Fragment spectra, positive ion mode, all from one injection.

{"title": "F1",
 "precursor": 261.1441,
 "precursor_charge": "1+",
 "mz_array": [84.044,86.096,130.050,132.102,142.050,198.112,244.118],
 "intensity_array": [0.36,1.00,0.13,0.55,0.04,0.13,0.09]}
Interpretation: Level 2: gamma-Glutamylleucine | C11H20N2O5 | [M+H]+ | CC(C)CC(N=C(O)CCC(N)C(=O)O)C(=O)O No standard was run, so an isomer is possible. (Organic acids and derivatives > Carboxylic acids and derivatives). Retention 1.0 min.
Peaks:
244.118: C11H18NO5+ (loss of NH3)
198.112: C10H16NO3+ (loss of CH5NO2)
142.050: C6H8NO3+ (loss of C5H13NO2)
132.102: C6H14NO2+ (loss of C5H7NO3)
130.050: C5H8NO3+ (loss of C6H13NO2)
86.096: C5H12N+ (loss of C6H9NO5)
84.044: C4H6NO+ (loss of C7H15NO4)

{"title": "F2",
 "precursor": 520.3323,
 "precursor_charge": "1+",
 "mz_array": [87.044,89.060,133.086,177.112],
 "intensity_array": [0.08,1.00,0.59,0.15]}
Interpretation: Level 2: undecaethylene glycol | C22H46O12 | [M+NH4]+ | OCCOCCOCCOCCOCCOCCOCCOCCOCCOCCOCCO. Compound class: Organooxygen compounds. Retention 2.8 min.
Peaks:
177.112: C8H17O4+
133.086: C6H13O3+
89.060: C4H9O2+
87.044: C4H7O2+

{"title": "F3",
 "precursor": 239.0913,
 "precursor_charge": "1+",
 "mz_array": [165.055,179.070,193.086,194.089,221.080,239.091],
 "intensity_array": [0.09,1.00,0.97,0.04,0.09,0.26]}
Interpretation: Likely formula C12H14O5 ([M+H]+, ion C12H15O5+). Retention 3.1 min.
Peaks:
239.091: C12H15O5+ (precursor)
221.080: C12H13O4+ (loss of H2O)
193.086: C11H13O3+ (loss of CH2O2)
179.070: C10H11O3+ (loss of C2H4O2)
165.055: C9H9O3+ (loss of C3H6O2)
Chance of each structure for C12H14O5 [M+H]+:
3-carboxy-4-methyl-5-propylene-2-furanpropanoic acid, CC=Cc1oc(CCC(=O)O)c(C(=O)O)c1C 0.19
3,4-dimethyl-5-carboxyethyl-2-furanacrylic acid, Cc1c(C=CC(=O)O)oc(CCC(=O)O)c1C 0.14
CC1=CC(=O)C(CC(=O)O)(CC(=O)O)C(C)=C1 0.04
CC1=CC=C(C)C(CC(=O)O)(CC(=O)O)C1=O 0.03
not listed 0.60

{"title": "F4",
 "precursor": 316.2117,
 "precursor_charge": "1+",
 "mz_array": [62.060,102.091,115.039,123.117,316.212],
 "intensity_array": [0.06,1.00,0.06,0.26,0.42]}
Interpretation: Likely formula C16H29NO5 ([M+H]+, ion C16H30NO5+). Likely class: Fatty Acyls. Retention 2.0 min.
Peaks:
316.212: C16H30NO5+ (precursor)
123.117: C9H15+ (loss of C7H15NO5)
115.039: C5H7O3+
102.091: C5H12NO+
62.060: C2H8NO+
Chance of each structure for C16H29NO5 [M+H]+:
COC(=O)CCC(=O)OCCN1C(C)(C)CC(O)CC1(C)C 0.11
CC1(C)CC(OC(=O)CCCC(=O)O)CC(C)(C)N1CCO (in silico) 0.03
COC(=O)CCC(=O)OC1CC(C)(C)N(CCO)C(C)(C)C1 (in silico) 0.03
not listed 0.83

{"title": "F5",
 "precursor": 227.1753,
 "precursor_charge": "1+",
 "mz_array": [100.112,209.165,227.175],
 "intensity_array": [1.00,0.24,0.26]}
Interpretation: Ion formula C12H23N2O2+; adduct and structure open. Retention 1.2 min.
Peaks:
227.175: C12H23N2O2+ (precursor)
209.165: C12H21N2O+ (loss of H2O)
100.112: C6H14N+ (loss of C6H9NO2)

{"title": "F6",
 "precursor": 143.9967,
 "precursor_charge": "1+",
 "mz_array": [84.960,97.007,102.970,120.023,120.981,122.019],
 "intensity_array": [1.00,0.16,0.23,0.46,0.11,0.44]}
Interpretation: No confident match or formula. Retention 1.3 min.

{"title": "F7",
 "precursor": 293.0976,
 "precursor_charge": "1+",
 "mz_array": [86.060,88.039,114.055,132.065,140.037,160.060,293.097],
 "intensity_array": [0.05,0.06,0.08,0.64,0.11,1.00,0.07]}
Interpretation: Level 2: EDTA | C10H16N2O8 | [M+H]+ | O=C(O)CN(CCN(CC(=O)O)CC(=O)O)CC(=O)O No standard was run, so an isomer is possible. Compound class: Organic acids and derivatives / Carboxylic acids and derivatives. Retention 2.6 min.
Peaks:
293.097: C10H17N2O8+ (precursor)
160.060: C6H10NO4+ (loss of C4H7NO4)
132.065: C5H10NO3+ (loss of C5H7NO5)
114.055: C5H8NO2+ (loss of C5H9NO6)
88.039: C3H6NO2+
86.060: C4H8NO+

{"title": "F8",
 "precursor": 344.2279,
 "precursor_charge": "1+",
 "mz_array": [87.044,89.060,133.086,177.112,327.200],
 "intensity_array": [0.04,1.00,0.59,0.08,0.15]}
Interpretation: [M+NH4]+ of C14H30O8: heptaethylene glycol, OCCOCCOCCOCCOCCOCCOCCO. Likely class: Organooxygen compounds. Retention 2.2 min.
Peaks:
327.200: C14H31O8+ (loss of NH3)
177.112: C8H17O4+ (loss of C6H17NO4)
133.086: C6H13O3+
89.060: C4H9O2+
87.044: C4H7O2+
Chance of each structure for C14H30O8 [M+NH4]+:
heptaethylene glycol, OCCOCCOCCOCCOCCOCCOCCO 0.96
not listed 0.04

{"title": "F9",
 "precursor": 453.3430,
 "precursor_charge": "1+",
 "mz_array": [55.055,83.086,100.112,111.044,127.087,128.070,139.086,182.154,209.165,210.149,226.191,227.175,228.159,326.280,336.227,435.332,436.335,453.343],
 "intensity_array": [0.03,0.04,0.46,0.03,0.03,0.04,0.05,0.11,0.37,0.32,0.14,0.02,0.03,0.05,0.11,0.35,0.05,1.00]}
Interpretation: Ion formula C24H45N4O4+; adduct and structure open. Likely class: Lactams. Retention 3.0 min.
Peaks:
453.343: C24H45N4O4+ (precursor)
435.332: C24H43N4O3+ (loss of H2O)
336.227: C18H30N3O3+ (loss of C6H15NO)
326.280: C18H36N3O2+ (loss of C6H9NO2)
228.159: C12H22NO3+
227.175: C12H23N2O2+
226.191: C12H24N3O+
210.149: C12H20NO2+
209.165: C12H21N2O+
182.154: C11H20NO+
139.086: C7H11N2O+
128.070: C6H10NO2+
127.087: C6H11N2O+
111.044: C6H7O2+
100.112: C6H14N+
83.086: C6H11+
55.055: C4H7+

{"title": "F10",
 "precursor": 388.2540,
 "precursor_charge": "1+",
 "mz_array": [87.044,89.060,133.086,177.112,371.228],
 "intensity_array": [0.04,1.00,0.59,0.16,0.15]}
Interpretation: [M+NH4]+ of C16H34O9: Octaethylene glycol, OCCOCCOCCOCCOCCOCCOCCOCCO. Likely class: Organooxygen compounds. Retention 2.5 min.
Peaks:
371.228: C16H35O9+ (loss of NH3)
177.112: C8H17O4+
133.086: C6H13O3+
89.060: C4H9O2+
87.044: C4H7O2+
Chance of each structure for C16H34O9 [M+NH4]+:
Octaethylene glycol, OCCOCCOCCOCCOCCOCCOCCOCCO 0.90
not listed 0.10

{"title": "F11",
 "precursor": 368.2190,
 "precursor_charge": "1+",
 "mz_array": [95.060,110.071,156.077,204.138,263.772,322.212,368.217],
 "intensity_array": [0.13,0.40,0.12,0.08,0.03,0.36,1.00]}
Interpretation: Likely formula C18H29N3O5 ([M+H]+, ion C18H30N3O5+). Retention 2.4 min.
Peaks:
368.217: C18H30N3O5+ (precursor)
322.212: C17H28N3O3+ (loss of CH2O2)
204.138: C13H18NO+ (loss of C5H12N2O4)
156.077: C6H10N3O2+
110.071: C5H8N3+
95.060: C5H7N2+
Chance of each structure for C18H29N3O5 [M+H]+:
O=C(O)CCCCCCCCCCC(=O)NC(Cc1cnc[nH]1)C(=O)O (in silico) 0.21
not listed 0.79

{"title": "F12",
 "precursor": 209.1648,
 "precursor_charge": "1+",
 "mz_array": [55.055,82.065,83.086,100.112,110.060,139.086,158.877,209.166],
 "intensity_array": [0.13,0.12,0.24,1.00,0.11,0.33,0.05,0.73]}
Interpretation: Ion formula C12H21N2O+; adduct and structure open. Retention 1.2 min.
Peaks:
209.166: C12H21N2O+ (precursor)
139.086: C7H11N2O+ (loss of C5H10)
110.060: C6H8NO+ (loss of C6H13N)
100.112: C6H14N+ (loss of C6H7NO)
83.086: C6H11+ (loss of C6H10N2O)
82.065: C5H8N+ (loss of C7H13NO)
55.055: C4H7+ (loss of C8H14N2O)

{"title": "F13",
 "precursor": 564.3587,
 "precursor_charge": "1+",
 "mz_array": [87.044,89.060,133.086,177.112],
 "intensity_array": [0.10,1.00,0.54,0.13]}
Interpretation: C24H50O13, [M+NH4]+: dodecaethylene glycol or an isomer (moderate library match). C(COCCO)OCCOCCOCCOCCOCCOCCOCCOCCOCCOCCO. Compound class: Organooxygen compounds. Retention 2.9 min.
Peaks:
177.112: C8H17O4+
133.086: C6H13O3+
89.060: C4H9O2+
87.044: C4H7O2+

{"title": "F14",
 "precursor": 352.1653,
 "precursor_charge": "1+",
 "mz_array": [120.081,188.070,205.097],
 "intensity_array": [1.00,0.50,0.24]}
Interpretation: H-phe-trp-oh, NC(Cc1ccccc1)C(=O)NC(Cc1c[nH]c2ccccc12)C(=O)O or a close isomer (C20H21N3O3, [M+H]+). Likely class: Carboxylic acids and derivatives. Retention 3.1 min.
Peaks:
205.097: C11H13N2O2+ (loss of C9H9NO)
188.070: C11H10NO2+ (loss of C9H12N2O)
120.081: C8H10N+
Chance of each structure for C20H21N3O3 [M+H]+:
H-phe-trp-oh, NC(Cc1ccccc1)C(=O)NC(Cc1c[nH]c2ccccc12)C(=O)O 0.98
not listed 0.02

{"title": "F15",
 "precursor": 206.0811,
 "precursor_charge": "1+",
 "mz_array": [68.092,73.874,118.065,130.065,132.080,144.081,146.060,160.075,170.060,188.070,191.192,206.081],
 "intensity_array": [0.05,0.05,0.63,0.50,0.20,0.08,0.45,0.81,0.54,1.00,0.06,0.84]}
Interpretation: [M+H]+ of Indolelactic acid (C11H11NO3); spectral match. OC(=O)C(O)Cc1c[nH]c2ccccc12. Class: Organoheterocyclic compounds > Indoles and derivatives. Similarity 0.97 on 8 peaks. Retention 2.8 min.
Peaks:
206.081: C11H12NO3+ (precursor)
188.070: C11H10NO2+ (loss of H2O)
170.060: C11H8NO+ (loss of 2 H2O)
160.075: C10H10NO+ (loss of CH2O2)
146.060: C9H8NO+ (loss of C2H4O2)
144.081: C10H10N+ (loss of CH2O3)
132.080: C9H10N+ (loss of C2H2O3)
130.065: C9H8N+ indolylmethyl (quinolinium)
118.065: C8H8N+ (loss of C3H4O3)

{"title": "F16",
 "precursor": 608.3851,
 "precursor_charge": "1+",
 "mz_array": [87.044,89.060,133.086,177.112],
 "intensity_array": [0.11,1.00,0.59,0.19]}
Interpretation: [M+NH4]+ of C26H54O14: HO-PEG13-OH, OCCOCCOCCOCCOCCOCCOCCOCCOCCOCCOCCOCCOCCO. Likely class: Organooxygen compounds. Retention 3.0 min.
Peaks:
177.112: C8H17O4+
133.086: C6H13O3+
89.060: C4H9O2+
87.044: C4H7O2+
Chance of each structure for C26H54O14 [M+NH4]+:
HO-PEG13-OH, OCCOCCOCCOCCOCCOCCOCCOCCOCCOCCOCCOCCOCCO 0.97
not listed 0.03

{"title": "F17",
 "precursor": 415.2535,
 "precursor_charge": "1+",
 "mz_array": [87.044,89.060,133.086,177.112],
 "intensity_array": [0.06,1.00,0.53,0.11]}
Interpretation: [M+H]+ of C18H38O10: Nonaethylene glycol, OCCOCCOCCOCCOCCOCCOCCOCCOCCO. Likely class: Organooxygen compounds. Retention 2.6 min.
Peaks:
177.112: C8H17O4+
133.086: C6H13O3+
89.060: C4H9O2+
87.044: C4H7O2+
Chance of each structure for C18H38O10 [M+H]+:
Nonaethylene glycol, OCCOCCOCCOCCOCCOCCOCCOCCOCCO 0.92
not listed 0.08

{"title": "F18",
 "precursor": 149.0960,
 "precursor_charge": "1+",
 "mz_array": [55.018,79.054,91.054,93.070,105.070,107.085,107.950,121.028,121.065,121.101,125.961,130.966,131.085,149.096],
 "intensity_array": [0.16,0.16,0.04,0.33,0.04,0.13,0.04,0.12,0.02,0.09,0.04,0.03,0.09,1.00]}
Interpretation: Ion formula C10H13O+; adduct and structure open. Retention 2.9 min.
Peaks:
149.096: C10H13O+ (precursor)
131.085: C10H11+ (loss of H2O)
121.101: C9H13+ (loss of CO)
121.065: C8H9O+ (loss of C2H4)
107.085: C8H11+ (loss of C2H2O)
105.070: C8H9+ (loss of C2H4O)
93.070: C7H9+ (loss of C3H4O)
91.054: C7H7+ (loss of C3H6O)
79.054: C6H7+ (loss of C4H6O)
55.018: C3H3O+ (loss of C7H10)
Chance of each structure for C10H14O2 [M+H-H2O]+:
4-cyclohexa-1,5-dien-1-ylbutanoic acid, O=C(O)CCCC1=CCCC=C1 0.04
not listed 0.96

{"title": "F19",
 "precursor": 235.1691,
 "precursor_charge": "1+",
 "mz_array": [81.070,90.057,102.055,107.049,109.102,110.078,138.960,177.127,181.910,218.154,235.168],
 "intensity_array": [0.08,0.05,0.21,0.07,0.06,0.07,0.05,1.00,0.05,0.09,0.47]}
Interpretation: Ion formula C15H23O2+; adduct and structure open. Retention 2.9 min.
Peaks:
235.168: C15H23O2+ (precursor)
177.127: C12H17O+ (loss of C3H6O)
109.102: C8H13+ (loss of C7H10O2)
107.049: C7H7O+ (loss of C8H16O)
81.070: C6H9+ (loss of C9H14O2)
Chance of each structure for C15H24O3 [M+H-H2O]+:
elongatol A, CC1C(O)OC2CCC3=CC(O)CC(C)C3(C)C21 0.11
Kandenol A, CC1=CC(=O)CC2(C)CC(O)C(C(C)(C)O)CC12 0.03
not listed 0.86

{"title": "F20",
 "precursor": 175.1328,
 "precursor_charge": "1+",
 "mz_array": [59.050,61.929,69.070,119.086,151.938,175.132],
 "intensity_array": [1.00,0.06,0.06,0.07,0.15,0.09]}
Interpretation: Likely formula C9H18O3 ([M+H]+, ion C9H19O3+). Retention 2.9 min.
Peaks:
175.132: C9H19O3+ (precursor)
69.070: C5H9+ (loss of C4H10O3)
59.050: C3H7O+ (loss of C6H12O2)
Chance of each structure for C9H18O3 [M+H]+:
2,4,6-Triethyl-1,3,5-trioxane, CCC1OC(CC)OC(CC)O1 0.36
not listed 0.64

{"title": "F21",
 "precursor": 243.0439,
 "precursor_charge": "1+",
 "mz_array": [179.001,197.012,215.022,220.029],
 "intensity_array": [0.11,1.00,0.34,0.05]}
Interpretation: Unassigned. Retention 3.0 min.

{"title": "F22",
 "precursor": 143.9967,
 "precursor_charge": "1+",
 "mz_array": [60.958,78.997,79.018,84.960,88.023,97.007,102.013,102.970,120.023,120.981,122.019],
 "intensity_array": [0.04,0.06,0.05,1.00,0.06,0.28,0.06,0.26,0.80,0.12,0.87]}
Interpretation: Unassigned. Retention 2.8 min.

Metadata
Source: Homo sapiens
Mass spectrometer: Q Exactive
Preparation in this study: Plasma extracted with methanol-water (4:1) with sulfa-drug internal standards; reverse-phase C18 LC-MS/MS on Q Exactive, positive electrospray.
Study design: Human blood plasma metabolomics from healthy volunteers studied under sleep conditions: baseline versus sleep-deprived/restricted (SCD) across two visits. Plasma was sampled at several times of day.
Time: Visit1
Clinical group: sleep deprivation
Method: C18 positive mode Q Exactive
Extract: methanol-water (4:1)
Material: blood plasma
Sampling clock time: 5:20
Data set: ONR Primary - Human-Plasma
